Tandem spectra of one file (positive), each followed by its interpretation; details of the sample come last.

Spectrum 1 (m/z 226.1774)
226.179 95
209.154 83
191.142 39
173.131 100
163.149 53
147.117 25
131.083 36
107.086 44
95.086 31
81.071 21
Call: Ion formula C13H24NO2+; adduct and structure open. (p = 1.00). Retention 9.0 min.
Peak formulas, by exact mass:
- 81.071 C6H9+
- 95.086 C7H11+
- 107.086 C8H11+
- 147.117 C11H15+ loss of C2H9NO2
- 163.149 C12H19+ loss of CH5NO2
- 173.131 C13H17+ loss of 2 H2O + NH3
- 191.142 C13H19O+ loss of H2O + NH3
- 209.154 C13H21O2+ loss of NH3
- 226.179 precursor

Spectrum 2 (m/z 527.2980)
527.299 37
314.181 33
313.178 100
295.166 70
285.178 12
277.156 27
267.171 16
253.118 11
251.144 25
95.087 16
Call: Ion formula C31H43O7+; adduct and structure open. Another ion of the same compound would help confirm this. (p = 0.95). Retention 7.5 min.
Peak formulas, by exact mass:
- 95.087 C7H11+
- 251.144 C18H19O+
- 267.171 C19H23O+
- 277.156 C20H21O+
- 295.166 C20H23O2+
- 313.178 C20H25O3+
- 527.299 precursor

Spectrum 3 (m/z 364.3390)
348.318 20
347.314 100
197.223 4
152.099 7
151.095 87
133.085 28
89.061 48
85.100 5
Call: Ion C20H46NO4+, likely [M+NH4]+ of C20H42O4; structure open. Class: Organooxygen compounds. (p = 0.97). Retention 8.1 min.
Candidates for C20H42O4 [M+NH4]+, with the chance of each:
- 0.47 2-[2-(2-tetradecoxyethoxy)ethoxy]ethanol, CCCCCCCCCCCCCCOCCOCCOCCO
- 0.53 not listed
Peak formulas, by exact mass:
- 85.100 C6H13+
- 151.095 C6H15O4+
- 347.314 C20H43O4+ loss of NH3

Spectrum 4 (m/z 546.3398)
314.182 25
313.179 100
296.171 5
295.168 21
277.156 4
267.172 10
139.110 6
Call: Ion C31H48NO7+, likely [M+NH4]+ of C31H44O7; structure open. Class: Prenol lipids. (p = 0.92). Retention 8.4 min.
Peak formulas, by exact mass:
- 139.110 C9H15O+
- 267.172 C19H23O+
- 277.156 C20H21O+
- 295.168 C20H23O2+
- 313.179 C20H25O3+

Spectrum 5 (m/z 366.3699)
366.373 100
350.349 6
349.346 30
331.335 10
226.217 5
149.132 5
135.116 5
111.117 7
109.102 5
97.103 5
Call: Ion C24H48NO+, likely [M+H]+ of C24H47NO; structure open. Class: Fatty Acyls. (p = 0.95). Retention 14.1 min.
Peak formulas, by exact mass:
- 109.102 C8H13+
- 111.117 C8H15+
- 135.116 C10H15+
- 149.132 C11H17+
- 226.217 C14H28NO+
- 331.335 C24H43+ loss of H2O + NH3
- 349.346 C24H45O+ loss of NH3
- 366.373 precursor

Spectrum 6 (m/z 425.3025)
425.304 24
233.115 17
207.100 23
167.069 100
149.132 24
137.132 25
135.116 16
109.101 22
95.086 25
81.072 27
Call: Ion formula C28H41O3+; adduct and structure open. (p = 1.00). Retention 12.1 min.
Candidates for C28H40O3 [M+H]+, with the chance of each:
- 0.26 COC1=CC(=O)C(C)=C(CC=C(C)CCC=C(C)CCC=C(C)CCC=C(C)C)C1=O
- 0.74 not listed
Peak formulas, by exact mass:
- 95.086 C7H11+
- 109.101 C8H13+
- 135.116 C10H15+
- 137.132 C10H17+
- 149.132 C11H17+
- 167.069 C9H11O3+
- 207.100 C12H15O3+
- 233.115 C14H17O3+
- 425.304 precursor

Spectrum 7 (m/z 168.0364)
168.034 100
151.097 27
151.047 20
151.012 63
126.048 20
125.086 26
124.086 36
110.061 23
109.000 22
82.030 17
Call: Not annotated. Retention 5.2 min.

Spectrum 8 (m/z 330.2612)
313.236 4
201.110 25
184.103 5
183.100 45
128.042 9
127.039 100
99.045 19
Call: Ion C18H36NO4+, likely [M+NH4]+ of C18H32O4; structure open. (p = 0.94). Retention 8.5 min.
Peak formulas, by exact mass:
- 99.045 C5H7O2+
- 127.039 C6H7O3+
- 201.110 C10H17O4+
- 313.236 C18H33O4+ loss of NH3

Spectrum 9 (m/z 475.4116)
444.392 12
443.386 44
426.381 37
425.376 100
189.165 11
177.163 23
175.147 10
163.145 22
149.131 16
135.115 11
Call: Best ion formula, uncertain: C31H55O3+. (p = 0.74). Retention 11.1 min.
Peak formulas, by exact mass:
- 135.115 C10H15+
- 149.131 C11H17+
- 175.147 C13H19+
- 177.163 C13H21+
- 189.165 C14H21+
- 425.376 C30H49O+ loss of CH6O2
- 443.386 C30H51O2+ loss of CH4O

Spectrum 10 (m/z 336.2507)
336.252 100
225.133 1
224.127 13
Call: Ion formula C20H34NO3+; adduct and structure open. (p = 0.99). Retention 7.4 min.
Peak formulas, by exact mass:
- 224.127 C12H18NO3+
- 336.252 precursor

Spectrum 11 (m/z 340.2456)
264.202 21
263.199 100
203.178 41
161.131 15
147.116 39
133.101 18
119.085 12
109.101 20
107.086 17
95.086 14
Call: Ion C19H34NO4+, likely [M+NH4]+ of C19H30O4; structure open. (p = 0.97). Retention 4.4 min.
Peak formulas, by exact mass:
- 95.086 C7H11+
- 107.086 C8H11+
- 109.101 C8H13+
- 119.085 C9H11+
- 133.101 C10H13+
- 147.116 C11H15+
- 161.131 C12H17+
- 203.178 C15H23+
- 263.199 C17H27O2+ loss of C2H7NO2

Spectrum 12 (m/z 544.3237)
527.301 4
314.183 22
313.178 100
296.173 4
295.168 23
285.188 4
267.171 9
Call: Ion C31H46NO7+, likely [M+NH4]+ of C31H42O7; structure open. Class: Prenol lipids. (p = 0.94). Retention 7.5 min.
Peak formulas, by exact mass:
- 267.171 C19H23O+
- 285.188 C19H25O2+
- 295.168 C20H23O2+
- 313.178 C20H25O3+
- 527.301 C31H43O7+ loss of NH3

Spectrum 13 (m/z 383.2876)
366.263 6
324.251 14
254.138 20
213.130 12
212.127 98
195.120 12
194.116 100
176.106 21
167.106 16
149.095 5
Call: Ion C21H39N2O4+, likely [M+NH4]+ of C21H35NO4; structure open. (p = 0.96). Retention 6.4 min.
Peak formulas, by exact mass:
- 149.095 C10H13O+
- 167.106 C10H15O2+
- 176.106 C11H14NO+
- 194.116 C11H16NO2+
- 212.127 C11H18NO3+
- 254.138 C13H20NO4+
- 324.251 C19H34NO3+ loss of C2H5NO
- 366.263 C21H36NO4+ loss of NH3

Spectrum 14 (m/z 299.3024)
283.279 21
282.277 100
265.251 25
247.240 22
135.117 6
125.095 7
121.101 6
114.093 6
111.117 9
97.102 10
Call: Ion formula C18H39N2O+; adduct and structure open. (p = 0.94). Retention 7.5 min.
Peak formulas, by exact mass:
- 97.102 C7H13+
- 111.117 C8H15+
- 114.093 C6H12NO+
- 121.101 C9H13+
- 125.095 C8H13O+
- 135.117 C10H15+
- 282.277 C18H36NO+ loss of NH3

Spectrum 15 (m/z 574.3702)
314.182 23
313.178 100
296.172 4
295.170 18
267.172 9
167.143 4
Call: Ion C33H52NO7+, likely [M+NH4]+ of C33H48O7; structure open. (p = 0.93). Retention 10.5 min.
Peak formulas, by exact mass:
- 167.143 C11H19O+
- 267.172 C19H23O+
- 295.170 C20H23O2+
- 313.178 C20H25O3+

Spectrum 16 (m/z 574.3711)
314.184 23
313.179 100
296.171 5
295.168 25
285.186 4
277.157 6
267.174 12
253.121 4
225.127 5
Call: Ion C33H52NO7+, likely [M+NH4]+ of C33H48O7; structure open. (p = 0.93). Retention 9.7 min.
Peak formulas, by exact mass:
- 225.127 C16H17O+
- 253.121 C17H17O2+
- 267.174 C19H23O+
- 277.157 C20H21O+
- 285.186 C19H25O2+
- 295.168 C20H23O2+
- 313.179 C20H25O3+

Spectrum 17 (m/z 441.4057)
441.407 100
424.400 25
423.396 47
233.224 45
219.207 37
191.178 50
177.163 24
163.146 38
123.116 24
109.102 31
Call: Ion C31H53O+, likely [M+H]+ of C31H52O; structure open. Class: Prenol lipids. (p = 0.92). Retention 11.3 min.
Peak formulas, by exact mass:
- 109.102 C8H13+
- 123.116 C9H15+
- 177.163 C13H21+
- 191.178 C14H23+
- 233.224 C17H29+
- 423.396 C31H51+ loss of H2O
- 441.407 precursor

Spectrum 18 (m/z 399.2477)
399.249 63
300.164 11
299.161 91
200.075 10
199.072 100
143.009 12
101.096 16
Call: [M+H]+, C18H39O7P, C(C)CCOCCOP(=O)(OCCOCCCC)OCCOCCCC, Tri(butoxyethyl)phosphate [level 2]. Belongs to Organic phosphoric acids and derivatives. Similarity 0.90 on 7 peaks. Retention 4.0 min.
Peak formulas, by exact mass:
- 101.096 C6H13O+
- 143.009 C2H8O5P+
- 199.072 C6H16O5P+
- 299.161 C12H28O6P+
- 399.249 precursor

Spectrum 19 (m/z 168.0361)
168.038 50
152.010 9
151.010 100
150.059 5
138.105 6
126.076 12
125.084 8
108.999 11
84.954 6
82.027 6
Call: Not annotated. Retention 10.8 min.

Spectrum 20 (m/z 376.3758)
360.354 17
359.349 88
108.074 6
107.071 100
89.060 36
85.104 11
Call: Ion C22H50NO3+, likely [M+NH4]+ of C22H46O3; structure open. (p = 0.97). Retention 13.0 min.
Candidates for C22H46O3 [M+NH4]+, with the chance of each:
- 0.43 2-(2-octadecoxyethoxy)ethanol, CCCCCCCCCCCCCCCCCCOCCOCCO
- 0.03 2-[2-(16-methylheptadecoxy)ethoxy]ethanol, CC(C)CCCCCCCCCCCCCCCOCCOCCO
- 0.54 not listed
Peak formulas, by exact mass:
- 107.071 C4H11O3+
- 359.349 C22H47O3+ loss of NH3

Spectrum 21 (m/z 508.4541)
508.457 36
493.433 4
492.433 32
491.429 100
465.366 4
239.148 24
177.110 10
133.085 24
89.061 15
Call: Ion C28H62NO6+, likely [M+NH4]+ of C28H58O6; structure open. (p = 0.99). Retention 12.8 min.
Candidates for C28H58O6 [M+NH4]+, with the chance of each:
- 0.44 2-[2-[2-[2-(2-octadecoxyethoxy)ethoxy]ethoxy]ethoxy]ethanol, CCCCCCCCCCCCCCCCCCOCCOCCOCCOCCOCCO
- 0.56 not listed
Peak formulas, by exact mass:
- 239.148 C10H23O6+
- 491.429 C28H59O6+ loss of NH3
- 508.457 precursor

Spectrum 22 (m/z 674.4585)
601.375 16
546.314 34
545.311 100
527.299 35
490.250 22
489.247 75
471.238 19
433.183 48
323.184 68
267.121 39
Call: Ion C39H64NO8+, likely [M+NH4]+ of C39H60O8; structure open. Class: Benzene and substituted derivatives. (p = 0.92). Retention 8.8 min.
Candidates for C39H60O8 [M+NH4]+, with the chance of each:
- 0.54 CC(C)(C)c1cc(CCC(=O)OCC(CO)(CO)COC(=O)CCc2cc(C(C)(C)C)c(O)c(C(C)(C)C)c2)cc(C(C)(C)C)c1O
- 0.46 not listed
Peak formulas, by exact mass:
- 267.121 C14H19O5+
- 323.184 C18H27O5+
- 433.183 C23H29O8+
- 489.247 C27H37O8+
- 545.311 C31H45O8+
- 601.375 C35H53O8+ loss of C4H11N

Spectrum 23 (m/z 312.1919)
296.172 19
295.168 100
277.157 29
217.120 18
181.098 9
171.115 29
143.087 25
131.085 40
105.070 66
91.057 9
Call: Ion C15H26N3O4+; neutral C15H25N3O4, RDBE 5; structure open. Retention 3.8 min.
Peak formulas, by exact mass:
- 105.070 C8H9+
- 131.085 C10H11+
- 143.087 C11H11+
- 171.115 C13H15+
- 181.098 C9H13N2O2+
- 277.157 C15H21N2O3+ loss of H2O + NH3
- 295.168 C15H23N2O4+ loss of NH3

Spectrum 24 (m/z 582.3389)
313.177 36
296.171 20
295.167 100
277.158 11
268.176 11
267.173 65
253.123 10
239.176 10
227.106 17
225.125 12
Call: Ion C34H48NO7+, likely [M+NH4]+ of C34H44O7; structure open. (p = 0.95). Retention 6.7 min.
Peak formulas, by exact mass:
- 225.125 C16H17O+
- 227.106 C15H15O2+
- 239.176 C18H23+
- 253.123 C17H17O2+
- 267.173 C19H23O+
- 277.158 C20H21O+
- 295.167 C20H23O2+
- 313.177 C20H25O3+

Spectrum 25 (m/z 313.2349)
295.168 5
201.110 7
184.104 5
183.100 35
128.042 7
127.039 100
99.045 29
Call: Ion C18H33O4+, likely [M+H]+ of C18H32O4; structure open. Class: Fatty Acyls. (p = 0.92). Retention 8.6 min.
Peak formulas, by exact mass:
- 99.045 C5H7O2+
- 127.039 C6H7O3+
- 183.100 C10H15O3+
- 201.110 C10H17O4+

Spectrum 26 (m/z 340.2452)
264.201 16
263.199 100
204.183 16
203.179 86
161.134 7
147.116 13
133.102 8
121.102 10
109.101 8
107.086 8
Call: Ion C19H34NO4+, likely [M+NH4]+ of C19H30O4; structure open. (p = 0.97). Retention 4.8 min.
Peak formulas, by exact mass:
- 107.086 C8H11+
- 109.101 C8H13+
- 121.102 C9H13+
- 133.102 C10H13+
- 147.116 C11H15+
- 161.134 C12H17+
- 203.179 C15H23+
- 263.199 C17H27O2+ loss of C2H7NO2

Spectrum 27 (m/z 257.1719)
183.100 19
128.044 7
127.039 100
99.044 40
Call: Ion C14H25O4+, likely [M+H]+ of C14H24O4; structure open. (p = 0.98). Retention 4.2 min.
Peak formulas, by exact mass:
- 99.044 C5H7O2+
- 127.039 C6H7O3+
- 183.100 C10H15O3+ loss of C4H10O

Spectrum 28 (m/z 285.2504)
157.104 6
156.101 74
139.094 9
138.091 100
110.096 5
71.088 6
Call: Ion C16H33N2O2+, likely [M+NH4]+ of C16H29NO2; structure open. (p = 0.94). Retention 5.6 min.
Candidates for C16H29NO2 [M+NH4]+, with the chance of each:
- 0.14 CCCCCCCCOC(=O)CCCCCCC#N (in silico)
- 0.05 CCCCC(CC)COC(=O)CCCCCCC#N (in silico)
- 0.81 not listed
Peak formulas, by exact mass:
- 110.096 C7H12N+
- 138.091 C8H12NO+
- 156.101 C8H14NO2+

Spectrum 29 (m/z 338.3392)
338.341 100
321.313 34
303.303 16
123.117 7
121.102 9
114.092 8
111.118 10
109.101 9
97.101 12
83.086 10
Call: Ion formula C22H44NO+; adduct and structure open. Class: Fatty Acyls. (p = 1.00). Retention 12.0 min.
Peak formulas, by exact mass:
- 83.086 C6H11+
- 97.101 C7H13+
- 109.101 C8H13+
- 111.118 C8H15+
- 114.092 C6H12NO+
- 121.102 C9H13+
- 123.117 C9H15+
- 303.303 C22H39+ loss of H2O + NH3
- 321.313 C22H41O+ loss of NH3
- 338.341 precursor

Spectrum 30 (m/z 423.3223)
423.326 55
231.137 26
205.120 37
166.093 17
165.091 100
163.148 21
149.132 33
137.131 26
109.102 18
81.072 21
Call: Ion formula C29H43O2+; adduct and structure open. Class: Prenol lipids. (p = 0.97). Retention 11.9 min.
Candidates, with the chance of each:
- 0.22 Vatiquinone, CC(C)=CCCC(C)=CCCC(C)=CCCC(C)(O)CCC1=C(C)C(=O)C(C)=C(C)C1=O as [M+H-H2O]+
- 0.14 CC(C)=CCCC(C)=CC=CC(C)=CCCC1(C)CCc2c(C)c(O)c(C)c(C)c2O1 as [M+H]+
- 0.64 not listed
Peak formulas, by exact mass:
- 109.102 C8H13+
- 137.131 C10H17+
- 149.132 C11H17+
- 163.148 C12H19+
- 165.091 C10H13O2+
- 205.120 C13H17O2+
- 231.137 C15H19O2+
- 423.326 precursor

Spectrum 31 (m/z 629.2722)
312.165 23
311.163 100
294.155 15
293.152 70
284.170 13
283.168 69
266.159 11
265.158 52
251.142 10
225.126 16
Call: Tentative: Resiniferatoxin (C37H40O9, [M+H]+), C=C(C)C12CC(C)C34OC(Cc5ccccc5)(OC1C3C=C(COC(=O)Cc1ccc(O)c(OC)c1)CC1(O)C(=O)C(C)=CC14)O2, or a close isomer. Retention 4.5 min.
Peak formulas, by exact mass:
- 225.126 C16H17O+
- 251.142 C18H19O+
- 265.158 C19H21O+
- 283.168 C19H23O2+
- 293.152 C20H21O2+
- 311.163 C20H23O3+

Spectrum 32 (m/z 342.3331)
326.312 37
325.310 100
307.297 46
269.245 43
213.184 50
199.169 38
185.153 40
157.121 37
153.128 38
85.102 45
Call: Ion formula C21H44NO2+; adduct and structure open. (p = 0.99). Retention 12.2 min.
Peak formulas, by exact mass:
- 85.102 C6H13+
- 153.128 C10H17O+
- 157.121 C9H17O2+
- 185.153 C11H21O2+
- 199.169 C12H23O2+
- 213.184 C13H25O2+
- 269.245 C17H33O2+ loss of C4H11N
- 307.297 C21H39O+ loss of H2O + NH3
- 325.310 C21H41O2+ loss of NH3

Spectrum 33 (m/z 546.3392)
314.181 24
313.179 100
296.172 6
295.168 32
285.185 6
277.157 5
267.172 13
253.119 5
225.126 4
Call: Ion C31H48NO7+, likely [M+NH4]+ of C31H44O7; structure open. (p = 0.91). Retention 7.7 min.
Peak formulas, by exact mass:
- 225.126 C16H17O+
- 253.119 C17H17O2+
- 267.172 C19H23O+
- 277.157 C20H21O+
- 285.185 C19H25O2+
- 295.168 C20H23O2+
- 313.179 C20H25O3+

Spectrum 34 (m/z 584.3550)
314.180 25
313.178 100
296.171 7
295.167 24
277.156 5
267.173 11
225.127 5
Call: Ion formula C32H51NNaO7+; adduct and structure open. Another ion of the same compound would help confirm this. (p = 0.96). Retention 8.6 min.
Peak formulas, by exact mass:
- 225.127 C16H17O+

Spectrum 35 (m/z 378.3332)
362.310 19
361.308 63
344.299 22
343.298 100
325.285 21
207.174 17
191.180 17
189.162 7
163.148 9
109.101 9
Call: Ion C24H44NO2+, likely [M+NH4]+ of C24H40O2; structure open. Class: Steroids and steroid derivatives. (p = 0.97). Retention 4.7 min.
Candidates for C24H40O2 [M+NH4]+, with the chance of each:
- 0.14 Aglaiabbreviatin C, CC(=O)C1CCC2(C)C1CCC1C3(C)CCC(O)C(C)(C)C3CCC12C
- 0.86 not listed
Peak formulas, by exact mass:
- 109.101 C8H13+
- 163.148 C12H19+
- 189.162 C14H21+
- 191.180 C14H23+
- 207.174 C14H23O+
- 325.285 C24H37+ loss of 2 H2O + NH3
- 343.298 C24H39O+ loss of H2O + NH3
- 361.308 C24H41O2+ loss of NH3

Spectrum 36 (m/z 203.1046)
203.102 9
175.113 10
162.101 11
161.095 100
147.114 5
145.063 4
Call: Ion formula C13H15O2+; adduct and structure open. (p = 0.98). Retention 3.7 min.
Peak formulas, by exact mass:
- 145.063 C10H9O+ loss of C3H6O
- 161.095 C11H13O+ loss of C2H2O
- 175.113 C12H15O+ loss of CO

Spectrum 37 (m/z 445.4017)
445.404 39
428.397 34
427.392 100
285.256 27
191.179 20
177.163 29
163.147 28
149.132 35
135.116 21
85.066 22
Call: Best ion formula, uncertain: C30H53O2+. (p = 0.81). Retention 12.7 min.
Peak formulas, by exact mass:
- 85.066 C5H9O+
- 135.116 C10H15+
- 149.132 C11H17+
- 163.147 C12H19+
- 177.163 C13H21+
- 191.179 C14H23+
- 285.256 C21H33+
- 427.392 C30H51O+ loss of H2O
- 445.404 precursor

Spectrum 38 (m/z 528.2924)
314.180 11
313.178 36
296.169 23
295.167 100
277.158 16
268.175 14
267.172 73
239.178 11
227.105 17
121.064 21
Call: Ion C30H42NO7+, likely [M+NH4]+ of C30H38O7; structure open. (p = 0.95). Retention 4.1 min.
Peak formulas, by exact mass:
- 121.064 C8H9O+
- 227.105 C15H15O2+
- 239.178 C18H23+
- 267.172 C19H23O+
- 277.158 C20H21O+
- 295.167 C20H23O2+
- 313.178 C20H25O3+

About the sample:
Source given for the study: eudicotyledons
Instrument: Maxis II q-TOF
Study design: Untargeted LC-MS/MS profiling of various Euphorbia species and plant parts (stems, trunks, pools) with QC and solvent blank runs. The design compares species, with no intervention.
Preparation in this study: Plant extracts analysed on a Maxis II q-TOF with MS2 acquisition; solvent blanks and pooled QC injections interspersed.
Material: main branch
Study: Various plant parts
Tags: Euphorbia, LC-MS
MassIVE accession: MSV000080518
